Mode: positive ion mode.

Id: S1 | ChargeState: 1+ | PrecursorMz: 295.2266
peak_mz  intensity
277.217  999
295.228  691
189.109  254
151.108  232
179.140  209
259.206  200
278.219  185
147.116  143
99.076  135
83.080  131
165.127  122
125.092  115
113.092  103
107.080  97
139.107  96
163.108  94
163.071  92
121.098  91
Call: The ion is C18H31O3+. Class: Fatty Acyls. It comes off at 3.4 min.
Peak formulas, by exact mass: m/z 295.228 precursor; m/z 277.217 C18H29O2+; m/z 259.206 C18H27O+; m/z 179.140 C12H19O+; m/z 165.127 C11H17O+; m/z 147.116 C11H15+
Ranked candidates for C18H30O3 [M+H]+: 0.07 8-(5-hexylfuran-2-yl)octanoic acid, CCCCCCc1ccc(CCCCCCCC(=O)O)o1; 0.93 other

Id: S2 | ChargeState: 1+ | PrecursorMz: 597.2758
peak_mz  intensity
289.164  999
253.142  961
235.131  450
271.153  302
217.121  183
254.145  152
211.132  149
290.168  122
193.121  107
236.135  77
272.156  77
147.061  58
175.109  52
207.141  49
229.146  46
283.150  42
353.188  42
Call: Likely formula C26H44O15 ([M+H]+, ion C26H45O15+). Class: Fatty Acyls. It comes off at 2.6 min.
Peak formulas, by exact mass: m/z 289.164 C14H25O6+; m/z 283.150 C15H23O5+; m/z 271.153 C14H23O5+; m/z 253.142 C14H21O4+; m/z 235.131 C14H19O3+; m/z 217.121 C14H17O2+; m/z 211.132 C12H19O3+; m/z 193.121 C12H17O2+; m/z 175.109 C12H15O+

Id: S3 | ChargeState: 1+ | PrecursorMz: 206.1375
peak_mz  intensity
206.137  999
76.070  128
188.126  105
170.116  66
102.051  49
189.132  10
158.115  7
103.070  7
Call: Dexpanthenol, C9H19NO4, [M+H]+, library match (level 2). SMILES CC(C)(CO)C(O)C(=O)NCCCO. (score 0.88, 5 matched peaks). It comes off at 0.9 min.
Peak formulas, by exact mass: m/z 206.137 precursor; m/z 188.126 C9H18NO3+; m/z 170.116 C9H16NO2+

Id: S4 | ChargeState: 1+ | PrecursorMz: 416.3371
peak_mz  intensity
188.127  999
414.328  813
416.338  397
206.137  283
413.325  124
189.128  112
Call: Likely formula C23H45NO5 ([M+H]+, ion C23H46NO5+). Class: Fatty Acyls. It comes off at 5.1 min.
Peak formulas, by exact mass: m/z 416.338 precursor; m/z 206.137 C9H20NO4+; m/z 188.127 C9H18NO3+
Ranked candidates for C23H45NO5 [M+H]+: 0.20 CCCCCCCCCCCCCC(=O)OCCCNC(=O)C(O)C(C)(C)CO (in silico); 0.80 other

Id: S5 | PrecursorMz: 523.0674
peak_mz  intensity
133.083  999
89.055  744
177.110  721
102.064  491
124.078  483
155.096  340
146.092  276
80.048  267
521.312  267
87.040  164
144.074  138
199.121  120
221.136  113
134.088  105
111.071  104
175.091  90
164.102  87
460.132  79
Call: No confident match or formula. It comes off at 3.3 min.

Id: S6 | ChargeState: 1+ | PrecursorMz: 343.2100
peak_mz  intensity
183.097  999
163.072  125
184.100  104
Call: The ion is C16H32NaO6+. It comes off at 1.5 min.
Peak formulas, by exact mass: m/z 183.097 C8H16NaO3+

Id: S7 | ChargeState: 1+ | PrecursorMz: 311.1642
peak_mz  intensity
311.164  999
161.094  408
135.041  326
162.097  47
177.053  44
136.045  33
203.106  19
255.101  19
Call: [M+H]+, C20H22O3, COc1ccc(C(=O)CC(=O)c2ccc(C(C)(C)C)cc2)cc1, Avobenzone [level 2] Stereochemistry is not determined. Class: Phenylpropanoids and polyketides / Linear 1,3-diarylpropanoids. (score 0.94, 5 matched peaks). It comes off at 5.2 min.
Peak formulas, by exact mass: m/z 311.164 precursor; m/z 255.101 C16H15O3+ (*c1ccc(C(=O)CC(=O)c2ccc(OC)cc2)cc1); m/z 203.106 C13H15O2+ (*C(=O)CC(=O)c1ccc(C(C)(C)C)cc1); m/z 177.053 C10H9O3+ (*C(=O)CC(=O)c1ccc(OC)cc1); m/z 161.094 C11H13O+ (*C(=O)c1ccc(C(C)(C)C)cc1)

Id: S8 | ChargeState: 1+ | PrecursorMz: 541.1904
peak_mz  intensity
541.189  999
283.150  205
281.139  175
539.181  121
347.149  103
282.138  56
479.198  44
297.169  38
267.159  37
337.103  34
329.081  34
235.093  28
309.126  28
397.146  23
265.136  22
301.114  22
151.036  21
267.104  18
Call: Likely formula C23H34O13 ([M+Na]+, ion C23H34NaO13+). Class: Saccharolipids. This ion alone may not settle the call. It comes off at 2.5 min.
Peak formulas, by exact mass: m/z 541.189 precursor; m/z 337.103 C20H17O5+; m/z 309.126 C14H22NaO6+; m/z 301.114 C10H21O10+; m/z 297.169 C16H25O5+; m/z 281.139 C15H21O5+; m/z 267.159 C15H23O4+; m/z 267.104 C10H19O8+; m/z 265.136 C13H22NaO4+; m/z 151.036 C6H8NaO3+

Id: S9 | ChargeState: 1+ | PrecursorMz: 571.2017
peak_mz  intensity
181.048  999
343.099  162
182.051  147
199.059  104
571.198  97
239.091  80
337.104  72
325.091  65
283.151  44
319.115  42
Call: Likely formula C26H34O14 ([M+H]+, ion C26H35O14+). Class: Tannins. It comes off at 2.5 min.
Peak formulas, by exact mass: m/z 571.198 precursor; m/z 343.099 C15H19O9+; m/z 325.091 C15H17O8+; m/z 319.115 C17H19O6+; m/z 283.151 C15H23O5+; m/z 239.091 C12H15O5+; m/z 199.059 C9H11O5+; m/z 181.048 C9H9O4+

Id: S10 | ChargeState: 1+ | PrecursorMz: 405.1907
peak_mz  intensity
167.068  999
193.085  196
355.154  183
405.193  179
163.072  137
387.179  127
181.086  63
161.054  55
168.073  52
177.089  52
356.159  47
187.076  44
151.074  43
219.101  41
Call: The ion is C22H29O7+. It comes off at 2.7 min.
Peak formulas, by exact mass: m/z 387.179 C22H27O6+; m/z 355.154 C21H23O5+; m/z 219.101 C13H15O3+; m/z 193.085 C11H13O3+; m/z 187.076 C12H11O2+; m/z 181.086 C10H13O3+; m/z 177.089 C11H13O2+; m/z 167.068 C9H11O3+; m/z 151.074 C9H11O2+

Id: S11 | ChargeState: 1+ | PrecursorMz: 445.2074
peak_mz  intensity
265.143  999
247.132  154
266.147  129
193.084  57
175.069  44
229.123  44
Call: Level 3: C21H32O10 | [M+H]+ | CC(C=CC1(O)C2(C)COC1(C)CC(OC1OC(CO)C(O)C(O)C1O)C2)=CC(=O)O or isomer. It comes off at 2.4 min.
Peak formulas, by exact mass: m/z 265.143 C15H21O4+; m/z 247.132 C15H19O3+; m/z 229.123 C15H17O2+; m/z 193.084 C11H13O3+

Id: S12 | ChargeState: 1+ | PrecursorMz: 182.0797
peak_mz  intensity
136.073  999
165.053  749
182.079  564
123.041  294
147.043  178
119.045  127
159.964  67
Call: C9H11NO3, seen as [M+H]+. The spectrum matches Tyrosine, NC(Cc1ccc(O)cc1)C(=O)O (MSI level 2). Compound class: Organic acids and derivatives > Carboxylic acids and derivatives. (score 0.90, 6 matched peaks). It comes off at 0.4 min.
Peak formulas, by exact mass: m/z 182.079 precursor; m/z 165.053 C9H9O3+; m/z 147.043 C9H7O2+; m/z 136.073 C8H10NO+

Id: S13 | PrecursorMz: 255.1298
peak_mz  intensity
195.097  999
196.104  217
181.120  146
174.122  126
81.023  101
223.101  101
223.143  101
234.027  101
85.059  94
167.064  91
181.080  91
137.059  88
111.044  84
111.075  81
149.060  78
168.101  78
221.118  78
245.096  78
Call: Unknown. It comes off at 2.5 min.

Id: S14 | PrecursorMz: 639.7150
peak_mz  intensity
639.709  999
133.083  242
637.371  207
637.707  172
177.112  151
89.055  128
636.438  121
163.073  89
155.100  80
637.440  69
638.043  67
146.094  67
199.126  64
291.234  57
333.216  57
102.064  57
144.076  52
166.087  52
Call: No confident match or formula. It comes off at 4.6 min.

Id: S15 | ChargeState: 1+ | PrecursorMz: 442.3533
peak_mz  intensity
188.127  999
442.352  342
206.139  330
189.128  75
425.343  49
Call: Likely formula C25H47NO5 ([M+H]+, ion C25H48NO5+). Class: Fatty Acyls. It comes off at 5.2 min.
Peak formulas, by exact mass: m/z 442.352 precursor; m/z 206.139 C9H20NO4+; m/z 188.127 C9H18NO3+

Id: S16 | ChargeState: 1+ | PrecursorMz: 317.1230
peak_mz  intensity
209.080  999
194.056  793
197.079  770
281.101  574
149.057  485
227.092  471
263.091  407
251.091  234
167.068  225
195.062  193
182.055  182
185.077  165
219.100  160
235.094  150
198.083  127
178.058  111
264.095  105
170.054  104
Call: Likely formula C14H20O8 ([M+H]+, ion C14H21O8+). It comes off at 2.3 min.
Peak formulas, by exact mass: m/z 281.101 C14H17O6+; m/z 263.091 C14H15O5+; m/z 251.091 C13H15O5+; m/z 235.094 C13H15O4+; m/z 227.092 C11H15O5+; m/z 219.100 C13H15O3+; m/z 209.080 C11H13O4+; m/z 197.079 C10H13O4+; m/z 185.077 C9H13O4+; m/z 167.068 C9H11O3+; m/z 149.057 C9H9O2+

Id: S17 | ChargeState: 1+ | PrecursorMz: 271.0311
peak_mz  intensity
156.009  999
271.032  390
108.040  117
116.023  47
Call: C9H10N4O2S2, seen as [M+H]+. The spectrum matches sulfamethizole, Cc1nnc(NS(=O)(=O)c2ccc(N)cc2)s1 (MSI level 2). Class: Benzene and substituted derivatives. It comes off at 2.5 min.

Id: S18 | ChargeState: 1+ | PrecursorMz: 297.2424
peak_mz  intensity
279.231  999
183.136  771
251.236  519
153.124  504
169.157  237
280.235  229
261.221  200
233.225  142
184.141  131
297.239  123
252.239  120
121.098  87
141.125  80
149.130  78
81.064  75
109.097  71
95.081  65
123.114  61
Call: Likely formula C18H32O3 ([M+H]+, ion C18H33O3+). It comes off at 4.7 min.
Peak formulas, by exact mass: m/z 297.239 precursor; m/z 279.231 C18H31O2+; m/z 261.221 C18H29O+; m/z 251.236 C17H31O+; m/z 233.225 C17H29+; m/z 183.136 C11H19O2+; m/z 169.157 C11H21O+; m/z 149.130 C11H17+; m/z 141.125 C9H17O+

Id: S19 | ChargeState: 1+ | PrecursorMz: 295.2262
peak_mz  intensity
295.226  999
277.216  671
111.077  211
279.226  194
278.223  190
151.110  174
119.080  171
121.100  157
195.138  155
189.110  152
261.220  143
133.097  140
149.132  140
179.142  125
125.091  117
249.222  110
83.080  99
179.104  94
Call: The ion is C18H31O3+. It comes off at 4.1 min.
Peak formulas, by exact mass: m/z 295.226 precursor; m/z 277.216 C18H29O2+; m/z 249.222 C17H29O+; m/z 195.138 C12H19O2+; m/z 179.142 C12H19O+; m/z 179.104 C11H15O2+; m/z 151.110 C10H15O+; m/z 149.132 C11H17+; m/z 121.100 C9H13+

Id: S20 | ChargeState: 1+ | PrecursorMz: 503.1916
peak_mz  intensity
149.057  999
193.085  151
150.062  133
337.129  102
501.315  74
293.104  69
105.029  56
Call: Likely formula C26H30O10 ([M+H]+, ion C26H31O10+). Class: Benzene and substituted derivatives. It comes off at 4.2 min.
Peak formulas, by exact mass: m/z 337.129 C17H21O7+; m/z 193.085 C11H13O3+; m/z 149.057 C9H9O2+
Ranked candidates for C26H30O10 [M+H]+: 0.22 O=C(CCC(=O)OCCOCCOC(=O)c1ccccc1)OCCOCCOC(=O)c1ccccc1 (in silico); 0.78 other

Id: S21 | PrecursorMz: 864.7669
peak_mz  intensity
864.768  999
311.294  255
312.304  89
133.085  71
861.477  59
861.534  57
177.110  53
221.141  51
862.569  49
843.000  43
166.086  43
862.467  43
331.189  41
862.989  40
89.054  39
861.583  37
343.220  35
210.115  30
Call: Unassigned. It comes off at 5.2 min.

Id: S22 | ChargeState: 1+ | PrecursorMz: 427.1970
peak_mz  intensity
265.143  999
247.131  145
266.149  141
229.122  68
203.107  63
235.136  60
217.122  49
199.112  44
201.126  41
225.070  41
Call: Likely formula C21H30O9 ([M+H]+, ion C21H31O9+). It comes off at 2.2 min.
Peak formulas, by exact mass: m/z 265.143 C15H21O4+; m/z 247.131 C15H19O3+; m/z 229.122 C15H17O2+; m/z 217.122 C14H17O2+; m/z 201.126 C14H17O+; m/z 199.112 C14H15O+

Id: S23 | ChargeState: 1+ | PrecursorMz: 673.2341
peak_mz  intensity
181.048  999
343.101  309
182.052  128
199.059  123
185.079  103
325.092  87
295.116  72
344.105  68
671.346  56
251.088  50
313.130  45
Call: Likely formula C30H40O17 ([M+H]+, ion C30H41O17+). It comes off at 2.7 min.
Peak formulas, by exact mass: m/z 343.101 C15H19O9+; m/z 325.092 C15H17O8+; m/z 295.116 C15H19O6+; m/z 251.088 C13H15O5+; m/z 199.059 C9H11O5+; m/z 185.079 C9H13O4+; m/z 181.048 C9H9O4+

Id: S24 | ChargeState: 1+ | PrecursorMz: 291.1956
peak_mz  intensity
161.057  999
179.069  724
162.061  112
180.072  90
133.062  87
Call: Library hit: Octinoxate; C18H26O3; [M+H]+; CCCCC(CC)COC(=O)C=Cc1ccc(OC)cc1. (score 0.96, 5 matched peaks). It comes off at 5.2 min.
Peak formulas, by exact mass: m/z 179.069 C10H11O3+ (*OC(=O)C=Cc1ccc(OC)cc1); m/z 161.057 C10H9O2+ (*C(=O)C=Cc1ccc(OC)cc1); m/z 133.062 C9H9O+ (*C=Cc1ccc(OC)cc1)

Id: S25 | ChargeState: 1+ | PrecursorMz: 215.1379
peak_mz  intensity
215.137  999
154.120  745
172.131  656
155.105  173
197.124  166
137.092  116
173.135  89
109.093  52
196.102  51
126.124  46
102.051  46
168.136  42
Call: Likely formula C10H18N2O3 ([M+H]+, ion C10H19N2O3+). It comes off at 2.5 min.
Peak formulas, by exact mass: m/z 215.137 precursor; m/z 172.131 C9H18NO2+; m/z 155.105 C9H15O2+; m/z 154.120 C9H16NO+; m/z 137.092 C4H13N2O3+
Ranked candidates for C10H18N2O3 [M+H]+: 0.38 Dethiobiotin, CC1NC(=O)NC1CCCCCC(=O)O; 0.16 2-[1-[(carbamoylamino)methyl]cyclohexyl]acetic acid, NC(=O)NCC1(CC(=O)O)CCCCC1; 0.46 other

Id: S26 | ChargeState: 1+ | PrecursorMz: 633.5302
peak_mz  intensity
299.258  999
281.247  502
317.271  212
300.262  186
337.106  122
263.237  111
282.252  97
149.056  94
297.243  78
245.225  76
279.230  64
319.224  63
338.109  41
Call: The ion is C36H73O8+. Class: Fatty Acyls. It comes off at 4.3 min.
Peak formulas, by exact mass: m/z 319.224 C20H31O3+; m/z 299.258 C18H35O3+; m/z 297.243 C18H33O3+; m/z 281.247 C18H33O2+; m/z 279.230 C18H31O2+; m/z 263.237 C18H31O+; m/z 245.225 C18H29+

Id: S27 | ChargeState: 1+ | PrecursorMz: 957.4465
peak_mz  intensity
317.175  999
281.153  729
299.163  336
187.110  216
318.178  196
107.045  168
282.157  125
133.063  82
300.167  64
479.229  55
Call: The ion is C50H69O18+. It comes off at 2.8 min.
Peak formulas, by exact mass: m/z 317.175 C19H25O4+; m/z 299.163 C19H23O3+; m/z 281.153 C19H21O2+; m/z 187.110 C13H15O+; m/z 133.063 C9H9O+
Ranked candidates for C25H34O9 [2M+H]+: 0.30 OCC1OC(OC(CCc2ccc(O)cc2)CC(O)CCc2ccc(O)cc2)C(O)C(O)C1O; 0.70 other

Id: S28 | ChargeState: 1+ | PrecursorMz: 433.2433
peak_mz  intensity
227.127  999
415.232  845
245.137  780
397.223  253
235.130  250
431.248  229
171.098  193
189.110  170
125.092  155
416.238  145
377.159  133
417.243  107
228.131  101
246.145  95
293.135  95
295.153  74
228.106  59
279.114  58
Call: Ion formula probably C21H37O9+. It comes off at 3.5 min.
Peak formulas, by exact mass: m/z 415.232 C21H35O8+; m/z 245.137 C12H21O5+; m/z 235.130 C14H19O3+; m/z 227.127 C12H19O4+; m/z 189.110 C9H17O4+; m/z 171.098 C9H15O3+

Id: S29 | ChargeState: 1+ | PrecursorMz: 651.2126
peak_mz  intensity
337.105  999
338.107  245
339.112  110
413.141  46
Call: The ion is C36H36NaO10+. It comes off at 1.9 min.

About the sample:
Source: Homo sapiens
Acquired on: maXis
Study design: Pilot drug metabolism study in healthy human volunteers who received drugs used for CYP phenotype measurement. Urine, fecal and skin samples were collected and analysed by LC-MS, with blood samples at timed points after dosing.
Clinical group: healthy
Material: skin
Dataset: DrugMetabolism
